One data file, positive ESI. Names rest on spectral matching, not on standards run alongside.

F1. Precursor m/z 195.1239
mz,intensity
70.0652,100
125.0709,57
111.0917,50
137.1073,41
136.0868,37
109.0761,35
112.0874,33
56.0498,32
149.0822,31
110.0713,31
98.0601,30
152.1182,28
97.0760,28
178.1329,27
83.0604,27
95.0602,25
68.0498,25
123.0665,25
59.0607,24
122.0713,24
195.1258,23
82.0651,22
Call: Ion formula C9H15N4O+; adduct and structure open. Another ion of the same compound would help confirm this. Estimated probability 0.98. Retention time: 323 s.
Annotated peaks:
56.0498: C3H6N+
59.0607: C2H7N2+
68.0498: C4H6N+
70.0652: C4H8N+
82.0651: C5H8N+
83.0604: C4H7N2+
95.0602: C5H7N2+
97.0760: C5H9N2+ (loss of C4H6N2O)
98.0601: C5H8NO+ (loss of C4H7N3)
109.0761: C6H9N2+ (loss of C3H6N2O)
110.0713: C5H8N3+ (loss of C4H7NO)
111.0917: C6H11N2+ (loss of C3H4N2O)
112.0874: C5H10N3+ (loss of C4H5NO)
122.0713: C6H8N3+ (loss of C3H7NO)
123.0665: C5H7N4+ (loss of C4H8O)
125.0709: C6H9N2O+ (loss of C3H6N2)
136.0868: C7H10N3+ (loss of C2H5NO)
137.1073: C8H13N2+ (loss of CH2N2O)
149.0822: C7H9N4+ (loss of C2H6O)
152.1182: C8H14N3+ (loss of HNCO)
195.1258: C9H15N4O+ (precursor)

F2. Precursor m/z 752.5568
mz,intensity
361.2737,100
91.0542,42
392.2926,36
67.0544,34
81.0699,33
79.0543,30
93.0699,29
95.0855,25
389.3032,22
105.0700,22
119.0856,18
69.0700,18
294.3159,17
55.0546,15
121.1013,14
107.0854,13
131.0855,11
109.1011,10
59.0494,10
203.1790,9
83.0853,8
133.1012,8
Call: Level 3: C43H78NO7P | [M+H]+ | PE O-38:5 or isomer. Class: ether phosphatidylethanolamine. Retention time: 327 s.
Annotated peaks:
91.0542: C7H7+
93.0699: C7H9+
95.0855: C7H11+
105.0700: C8H9+
107.0854: C8H11+
109.1011: C8H13+
119.0856: C9H11+
121.1013: C9H13+
131.0855: C10H11+
133.1012: C10H13+
203.1790: C15H23+
294.3159: C20H40N+
361.2737: C23H37O3+
392.2926: C20H43NO4P+

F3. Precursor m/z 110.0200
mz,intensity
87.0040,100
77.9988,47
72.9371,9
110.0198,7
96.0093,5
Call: No annotation. Retention time: 348 s.

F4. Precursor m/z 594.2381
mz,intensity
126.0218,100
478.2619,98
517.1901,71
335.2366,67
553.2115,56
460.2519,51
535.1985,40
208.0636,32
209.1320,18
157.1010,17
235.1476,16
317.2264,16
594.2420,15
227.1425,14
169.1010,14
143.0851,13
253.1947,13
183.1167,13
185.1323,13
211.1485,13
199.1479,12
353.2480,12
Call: Ion formula C26H44NO10S2+; adduct and structure open. Likely class: Steroids and steroid derivatives. Estimated probability 0.95. Retention time: 356 s.
Annotated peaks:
126.0218: C2H8NO3S+
143.0851: C11H11+
157.1010: C12H13+
169.1010: C13H13+
183.1167: C14H15+
185.1323: C14H17+
199.1479: C15H19+
208.0636: C7H14NO4S+
209.1320: C16H17+
211.1485: C16H19+
227.1425: C16H19O+
235.1476: C18H19+
253.1947: C19H25+
317.2264: C24H29+
335.2366: C24H31O+
353.2480: C24H33O2+
553.2115: C24H41O10S2+ (loss of C2H3N)
594.2420: C26H44NO10S2+ (precursor)

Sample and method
Sample origin: Mus musculus
Mass spectrometer: Q Exactive
Sample: setting: ileum; time: 12 days post infection; treatment: uninfected control; health: healthy; material: small intestine tissue; method: C8 reverse phase, positive mode, Q Exactive ddMS2; distance from anus: 10 cm
Study: Mice GIMap Small-Intestine Positive
